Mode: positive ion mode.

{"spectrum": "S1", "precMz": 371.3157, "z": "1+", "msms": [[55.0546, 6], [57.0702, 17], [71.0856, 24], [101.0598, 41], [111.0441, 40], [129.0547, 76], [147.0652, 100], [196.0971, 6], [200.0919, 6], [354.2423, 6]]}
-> Level 3: C22H42O4 | [M+H]+ | Di(2-ethylhexyl) adipate or isomer | CCCCC(CC)COC(=O)CCCCC(=O)OCC(CC)CCCC. Class: Fatty Acyls. tR 9.6 min.
Peak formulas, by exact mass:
147.0652: C6H11O4+
129.0547: C6H9O3+
111.0441: C6H7O2+
101.0598: C5H9O2+
71.0856: C5H11+
57.0702: C4H9+
55.0546: C4H7+

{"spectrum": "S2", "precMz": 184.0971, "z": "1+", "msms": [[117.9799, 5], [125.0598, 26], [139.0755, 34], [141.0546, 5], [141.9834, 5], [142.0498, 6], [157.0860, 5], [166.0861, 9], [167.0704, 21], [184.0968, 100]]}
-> Composition C9H14NO3+; not identified further. Confidence 0.99. tR 9.5 min.
Peak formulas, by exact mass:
184.0968: C9H14NO3+ precursor
167.0704: C9H11O3+
166.0861: C9H12NO2+
157.0860: C8H13O3+
142.0498: C6H8NO3+
141.0546: C7H9O3+
139.0755: C8H11O2+
125.0598: C7H9O2+

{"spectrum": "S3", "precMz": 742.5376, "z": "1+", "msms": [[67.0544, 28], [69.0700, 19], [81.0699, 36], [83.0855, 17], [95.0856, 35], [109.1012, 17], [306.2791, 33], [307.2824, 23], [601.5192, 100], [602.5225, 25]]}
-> PE 36:3, C41H76NO8P, [M+H]+; phosphatidylethanolamine by its class-specific fragments. tR 9.6 min.
Peak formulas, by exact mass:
601.5192: C39H69O4+
306.2791: C20H36NO+
109.1012: C8H13+
95.0856: C7H11+
83.0855: C6H11+
81.0699: C6H9+
69.0700: C5H9+
67.0544: C5H7+

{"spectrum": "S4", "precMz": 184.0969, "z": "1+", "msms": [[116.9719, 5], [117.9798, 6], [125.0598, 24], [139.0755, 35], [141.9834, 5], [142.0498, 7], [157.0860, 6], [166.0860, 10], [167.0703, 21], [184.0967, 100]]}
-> Composition C9H14NO3+; not identified further. Confidence 0.99. tR 9.6 min.
Possible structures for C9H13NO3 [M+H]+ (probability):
3-Aipta, CC(=O)C1=C(O)C(C(C)C)NC1=O 10%
other 90%
Peak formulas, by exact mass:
184.0967: C9H14NO3+ precursor
167.0703: C9H11O3+
166.0860: C9H12NO2+
157.0860: C8H13O3+
142.0498: C6H8NO3+
139.0755: C8H11O2+
125.0598: C7H9O2+

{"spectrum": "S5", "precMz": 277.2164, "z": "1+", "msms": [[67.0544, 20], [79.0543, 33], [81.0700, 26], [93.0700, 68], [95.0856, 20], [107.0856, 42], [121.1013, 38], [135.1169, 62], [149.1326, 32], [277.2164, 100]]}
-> Composition C18H29O2+; not identified further. Possibly formed in the source. Confidence 1.00. tR 9.5 min.
Peak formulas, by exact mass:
277.2164: C18H29O2+ precursor
149.1326: C11H17+
135.1169: C10H15+
121.1013: C9H13+
107.0856: C8H11+
95.0856: C7H11+
93.0700: C7H9+
81.0700: C6H9+
79.0543: C6H7+
67.0544: C5H7+

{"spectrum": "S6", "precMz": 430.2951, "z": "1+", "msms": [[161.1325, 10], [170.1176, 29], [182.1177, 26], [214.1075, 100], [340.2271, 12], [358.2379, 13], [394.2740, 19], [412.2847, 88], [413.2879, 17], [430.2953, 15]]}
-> C26H39NO4, [M+H]+, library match (level 2). SMILES C1(C)CC(C)C2C(C=CC(C3(C)OC3C)C2C(=O)c2c(O)c(C(C)CC)n(C)c2O)C1. tR 9.5 min.
Peak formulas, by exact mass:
430.2953: C26H40NO4+ precursor
412.2847: C26H38NO3+
394.2740: C26H36NO2+
358.2379: C22H32NO3+ (*C1C=CC2CC(C)CC(C)C2C1C(=O)c1c(O)c(C(C)CC)n(C)c1O)
340.2271: C22H30NO2+
214.1075: C10H16NO4+
182.1177: C10H16NO2+
170.1176: C9H16NO2+ (*c1c(O)c(C(C)CC)n(C)c1O)
161.1325: C12H17+

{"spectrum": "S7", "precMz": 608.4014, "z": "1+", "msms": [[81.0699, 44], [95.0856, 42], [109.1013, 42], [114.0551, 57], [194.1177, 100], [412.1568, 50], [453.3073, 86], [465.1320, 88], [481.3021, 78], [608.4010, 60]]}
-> Ion C31H54N5O7+, likely [M+H]+ of C31H53N5O7; structure open. Class: Peptidomimetics. Confidence 1.00. tR 9.5 min.
Peak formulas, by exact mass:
608.4010: C31H54N5O7+ precursor
481.3021: C24H41N4O6+
453.3073: C23H41N4O5+
194.1177: C11H16NO2+
114.0551: C5H8NO2+
109.1013: C8H13+
95.0856: C7H11+
81.0699: C6H9+

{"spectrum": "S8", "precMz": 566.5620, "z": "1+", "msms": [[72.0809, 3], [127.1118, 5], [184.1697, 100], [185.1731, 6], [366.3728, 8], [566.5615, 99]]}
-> Ion C35H72N3O2+, likely [M+H]+ of C35H71N3O2; structure open. Class: Fatty Acyls. Confidence 0.88. tR 9.5 min.
Possible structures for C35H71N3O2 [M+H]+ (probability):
CCCCCCCCCCCCCCCCCCCC(=O)NCCCCNCCCNC(=O)CCCCCCC (in silico) 14%
other 86%
Peak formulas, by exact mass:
566.5615: C35H72N3O2+ precursor
366.3728: C24H48NO+
184.1697: C11H22NO+
127.1118: C8H15O+

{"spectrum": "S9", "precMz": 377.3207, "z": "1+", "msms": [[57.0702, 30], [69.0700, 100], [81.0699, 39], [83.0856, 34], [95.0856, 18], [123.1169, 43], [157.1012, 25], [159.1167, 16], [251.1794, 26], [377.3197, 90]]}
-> Composition C28H41+; not identified further. Class: Steroids and steroid derivatives. Confidence 0.99. tR 9.5 min.
Peak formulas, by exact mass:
377.3197: C28H41+ precursor
251.1794: C19H23+
159.1167: C12H15+
157.1012: C12H13+
123.1169: C9H15+
95.0856: C7H11+
83.0856: C6H11+
81.0699: C6H9+
69.0700: C5H9+
57.0702: C4H9+

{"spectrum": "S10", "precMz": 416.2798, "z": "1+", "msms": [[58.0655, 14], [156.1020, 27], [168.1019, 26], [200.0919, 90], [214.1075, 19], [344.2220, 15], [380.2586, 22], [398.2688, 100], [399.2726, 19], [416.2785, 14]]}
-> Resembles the [M+H]+ spectrum of a known compound (CCC(C)c1c(O)c(C(=O)C2C3C(C)CC(C)CC3C=CC2C2(C)OC2C)c(O)n1C, m/z 430.2952); the precursor differs by -CH2. That gives C25H37NO4 ([M+H]+). Reads as one CH2 fewer (demethylated form or lower homolog). The scaffold is a hypothesis. tR 9.6 min.
Peak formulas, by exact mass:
416.2785: C25H38NO4+ precursor
398.2688: C25H36NO3+
380.2586: C25H34NO2+
344.2220: C21H30NO3+
214.1075: C10H16NO4+
200.0919: C9H14NO4+
168.1019: C9H14NO2+
156.1020: C8H14NO2+

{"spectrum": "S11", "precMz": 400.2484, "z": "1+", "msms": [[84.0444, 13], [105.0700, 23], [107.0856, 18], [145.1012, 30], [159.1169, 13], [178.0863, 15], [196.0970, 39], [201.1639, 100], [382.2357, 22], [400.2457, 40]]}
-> Level 2: Altersetin | C24H33NO4 | [M+H]+ | CC=CC=CC1C=CC2CC(C)CCC2C1(C)C(O)=C1C(=O)C(C(C)O)N=C1O The isomer CC=CC=CC1C=CC2CC(C)CCC2C1(C)C(=O)c1c(O)[nH]c(C(C)O)c1O fits about as well. Belongs to Organoheterocyclic compounds > Pyrrolines. tR 9.5 min.
Peak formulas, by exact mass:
400.2457: C24H34NO4+ precursor
201.1639: C15H21+
196.0970: C10H14NO3+
178.0863: C10H12NO2+
159.1169: C12H15+
145.1012: C11H13+
107.0856: C8H11+
105.0700: C8H9+
84.0444: C4H6NO+

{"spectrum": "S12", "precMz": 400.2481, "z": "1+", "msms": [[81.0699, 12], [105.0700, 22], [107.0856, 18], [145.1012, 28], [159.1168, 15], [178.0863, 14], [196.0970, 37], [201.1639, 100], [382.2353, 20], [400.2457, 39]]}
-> C24H33NO4, [M+H]+: Altersetin or an isomer (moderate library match). CC=CC=CC1C=CC2CC(C)CCC2C1(C)C(O)=C1C(=O)C(C(C)O)N=C1O The spectrum does not separate it from CC=CC=CC1C=CC2CC(C)CCC2C1(C)C(=O)c1c(O)[nH]c(C(C)O)c1O. Compound class: Pyrrolines. tR 9.6 min.
Peak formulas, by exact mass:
400.2457: C24H34NO4+ precursor
201.1639: C15H21+
196.0970: C10H14NO3+
178.0863: C10H12NO2+
159.1168: C12H15+
145.1012: C11H13+
107.0856: C8H11+
105.0700: C8H9+
81.0699: C6H9+

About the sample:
MS platform: Q Exactive
Method: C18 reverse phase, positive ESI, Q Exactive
Run type: pooled QC
Dataset: Chemical and Genetic Fungal Diversity
